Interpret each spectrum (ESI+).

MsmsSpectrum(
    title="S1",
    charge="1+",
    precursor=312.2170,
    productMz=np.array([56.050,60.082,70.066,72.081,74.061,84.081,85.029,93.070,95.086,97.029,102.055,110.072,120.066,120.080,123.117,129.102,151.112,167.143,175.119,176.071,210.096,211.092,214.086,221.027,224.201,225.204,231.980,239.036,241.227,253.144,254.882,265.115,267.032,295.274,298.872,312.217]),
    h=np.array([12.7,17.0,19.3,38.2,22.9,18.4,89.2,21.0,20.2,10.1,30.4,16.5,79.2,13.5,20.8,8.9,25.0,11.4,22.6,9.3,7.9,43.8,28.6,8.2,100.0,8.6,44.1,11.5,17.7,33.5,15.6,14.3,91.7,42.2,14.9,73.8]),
    ion=["C3H6N+","C3H10N+","C4H8N+","C4H10N+","C3H8NO+","C5H10N+","C4H5O2+","C7H9+","C7H11+","C5H5O2+","C4H8NO2+","","C4H10NO3+ (loss of C13H20O)","","C9H15+ (loss of C8H15NO4)","","C10H15O+ (loss of C7H15NO3)","C11H19O+ (loss of C6H11NO3)","","","","","","","C14H26NO+ (loss of C3H4O3)","","","","","C14H21O4+ (loss of C3H9N)","","","","","","C17H30NO4+ (precursor)"]
)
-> [M+H]+ of CAR 10:2, C17H29NO4 (rule-based lipid annotation). Eluted at 1.3 min.

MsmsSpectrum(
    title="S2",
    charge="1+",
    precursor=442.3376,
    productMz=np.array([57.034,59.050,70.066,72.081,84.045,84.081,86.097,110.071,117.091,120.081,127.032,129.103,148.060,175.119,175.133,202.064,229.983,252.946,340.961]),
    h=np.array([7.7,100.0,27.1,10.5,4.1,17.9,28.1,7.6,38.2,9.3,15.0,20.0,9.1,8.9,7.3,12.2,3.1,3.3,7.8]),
    ion=["C3H5O+","C3H7O+","","","","","","","C6H13O2+","","","","","","C9H19O3+","","","",""]
)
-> The ion is C21H48NO8+. (p = 0.96). Eluted at 1.4 min.

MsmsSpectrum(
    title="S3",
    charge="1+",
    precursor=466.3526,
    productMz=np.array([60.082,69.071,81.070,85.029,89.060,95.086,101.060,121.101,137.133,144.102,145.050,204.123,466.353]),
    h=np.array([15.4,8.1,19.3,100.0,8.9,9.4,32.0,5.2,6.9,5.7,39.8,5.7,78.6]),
    ion=["C3H10N+","C5H9+","C6H9+","C4H5O2+","","C7H11+","C5H9O2+","C9H13+","C10H17+","C7H14NO2+","C6H9O4+","C9H18NO4+","C27H48NO5+ (precursor)"]
)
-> CAR 20:3;O, C27H47NO5, [M+H]+; acylcarnitine by its class-specific fragments. Eluted at 12.6 min.

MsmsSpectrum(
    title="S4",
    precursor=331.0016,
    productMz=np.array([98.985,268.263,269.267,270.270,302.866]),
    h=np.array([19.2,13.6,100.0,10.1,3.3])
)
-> Unassigned. Eluted at 9.0 min.

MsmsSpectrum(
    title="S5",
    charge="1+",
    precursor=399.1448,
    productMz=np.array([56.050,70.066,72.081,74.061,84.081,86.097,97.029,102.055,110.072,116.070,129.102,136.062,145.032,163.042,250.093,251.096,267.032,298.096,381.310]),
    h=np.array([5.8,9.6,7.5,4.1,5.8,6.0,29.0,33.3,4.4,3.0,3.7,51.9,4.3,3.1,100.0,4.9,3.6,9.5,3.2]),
    ion=["C3H6N+","C4H8N+","C4H10N+","C3H8NO+","C5H10N+","C5H12N+","C5H5O2+","C4H8NO2+","C5H8N3+","","","","C6H9O2S+","","C10H12N5O3+ (loss of C5H11NO2S)","","","",""]
)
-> [M]+ of C15H23N6O5S: S-adenosyl-L-methionine, C[S+](CCC(N)C(=O)O)CC1OC(n2cnc3c(N)ncnc32)C(O)C1O, or an isomer much like it. (p = 0.94). Eluted at 1.4 min.
Ranked candidates for C15H23N6O5S [M+H]+: S-adenosyl-L-methionine, C[S+](CCC(N)C(=O)O)CC1OC(n2cnc3c(N)ncnc32)C(O)C1O: 30%; other: 70%

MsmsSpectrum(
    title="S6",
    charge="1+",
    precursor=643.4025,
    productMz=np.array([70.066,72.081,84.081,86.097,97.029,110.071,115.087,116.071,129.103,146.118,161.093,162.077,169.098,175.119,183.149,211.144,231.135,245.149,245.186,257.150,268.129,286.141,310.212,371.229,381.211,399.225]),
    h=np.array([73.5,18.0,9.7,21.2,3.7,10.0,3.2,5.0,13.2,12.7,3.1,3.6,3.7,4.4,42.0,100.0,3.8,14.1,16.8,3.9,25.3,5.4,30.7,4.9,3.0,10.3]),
    ion=["C4H8N+","C4H10N+","C5H10N+","C5H12N+","","C5H8N3+","","C5H10NO2+","C6H13N2O+","C7H16NO2+","","","","C6H15N4O2+","C10H19N2O+","","","","C12H25N2O3+","","C10H16N6O3+•","C12H20N3O5+","","","","C18H31N4O6+"]
)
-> C30H55N6O9+; most likely C30H54N6O9 as [M+H]+. No structure assigned. (p = 0.91). Eluted at 1.4 min.

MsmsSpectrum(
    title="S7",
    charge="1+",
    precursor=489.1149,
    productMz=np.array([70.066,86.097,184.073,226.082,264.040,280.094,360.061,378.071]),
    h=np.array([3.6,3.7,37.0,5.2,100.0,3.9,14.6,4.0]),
    ion=["","C5H12N+","C5H15NO4P+ phosphocholine head group","C9H12N3O4+","","","C12H15N3O8P+ (loss of C2H12NO3P)",""]
)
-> Level 2: Citicoline | C14H26N4O11P2 | [M+H]+ | C[N+](C)(C)CCOP(=O)([O-])OP(=O)(O)OCC1OC(n2ccc(N)nc2=O)C(O)C1O. Eluted at 1.3 min.

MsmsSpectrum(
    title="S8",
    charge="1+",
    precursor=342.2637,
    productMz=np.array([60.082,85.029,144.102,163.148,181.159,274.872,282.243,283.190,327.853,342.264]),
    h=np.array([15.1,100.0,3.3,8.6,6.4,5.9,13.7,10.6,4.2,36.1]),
    ion=["C3H10N+","C4H5O2+","","C12H19+ (loss of C7H17NO4)","C12H21O+ (loss of C7H15NO3)","","C17H32NO2+ (loss of C2H4O2)","C16H27O4+ (loss of C3H9N)","","C19H36NO4+ (precursor)"]
)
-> Lipid: CAR 12:1 (C19H35NO4, [M+H]+). Eluted at 4.2 min.

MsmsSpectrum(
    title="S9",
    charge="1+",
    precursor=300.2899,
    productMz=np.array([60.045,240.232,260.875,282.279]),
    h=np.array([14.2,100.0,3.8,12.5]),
    ion=["C2H6NO+","C15H30NO+ (loss of C3H8O)","",""]
)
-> C18H38NO2+; most likely C18H37NO2 as [M+H]+. No structure assigned. (p = 0.97). Eluted at 11.9 min.

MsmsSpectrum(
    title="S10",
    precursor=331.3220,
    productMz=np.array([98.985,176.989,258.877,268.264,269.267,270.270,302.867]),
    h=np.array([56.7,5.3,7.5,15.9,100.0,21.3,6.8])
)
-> Not annotated. Eluted at 5.7 min.

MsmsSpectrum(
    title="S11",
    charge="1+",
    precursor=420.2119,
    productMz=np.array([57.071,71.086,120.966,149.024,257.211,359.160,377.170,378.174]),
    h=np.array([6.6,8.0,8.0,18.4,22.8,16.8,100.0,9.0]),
    ion=["C4H9+","C5H11+","","C8H5O3+","C15H29O3+ (loss of C2H7NNaO4P)","C15H29NaO6P+ (loss of C2H7NO)","C15H31NaO7P+ (loss of C2H5N)",""]
)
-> [M+Na]+ of LPE 12:0, C17H36NO7P. (p = 0.93). Eluted at 10.1 min.

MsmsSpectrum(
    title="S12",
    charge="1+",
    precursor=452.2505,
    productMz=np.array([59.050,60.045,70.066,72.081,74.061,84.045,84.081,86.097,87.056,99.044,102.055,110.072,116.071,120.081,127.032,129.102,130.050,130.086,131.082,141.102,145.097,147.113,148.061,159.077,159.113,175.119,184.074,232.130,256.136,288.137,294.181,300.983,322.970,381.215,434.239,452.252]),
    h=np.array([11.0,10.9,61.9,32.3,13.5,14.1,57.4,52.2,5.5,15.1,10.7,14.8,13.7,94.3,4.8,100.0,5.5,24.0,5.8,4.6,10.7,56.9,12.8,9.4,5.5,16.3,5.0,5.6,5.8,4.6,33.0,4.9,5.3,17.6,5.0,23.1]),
    ion=["C3H7O+","C2H6NO+","C4H8N+","C4H10N+","C3H8NO+","C4H6NO+","C5H10N+","C5H12N+","C3H7N2O+","C5H7O2+","C4H8NO2+","C5H8N3+","C5H10NO2+","C8H10N+","","C6H13N2O+","C5H8NO3+","C6H12NO2+","C5H11N2O2+","C7H13N2O+","C6H13N2O2+","C6H15N2O2+","C5H10NO4+","C6H11N2O3+","C7H15N2O2+","C6H15N4O2+","","C9H18N3O4+","","","","","","C18H29N4O5+ (loss of C3H5NO)","","C21H34N5O6+ (precursor)"]
)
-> C21H34N5O6+; most likely C21H33N5O6 as [M+H]+. No structure assigned. (p = 0.99). Eluted at 1.1 min.

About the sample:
Source: Vulcanidas insolatus
Acquired on: Q Exactive
Preparation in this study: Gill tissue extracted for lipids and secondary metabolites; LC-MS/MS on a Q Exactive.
Material: gill tissue
Title: Bathymodiolus comp
Repository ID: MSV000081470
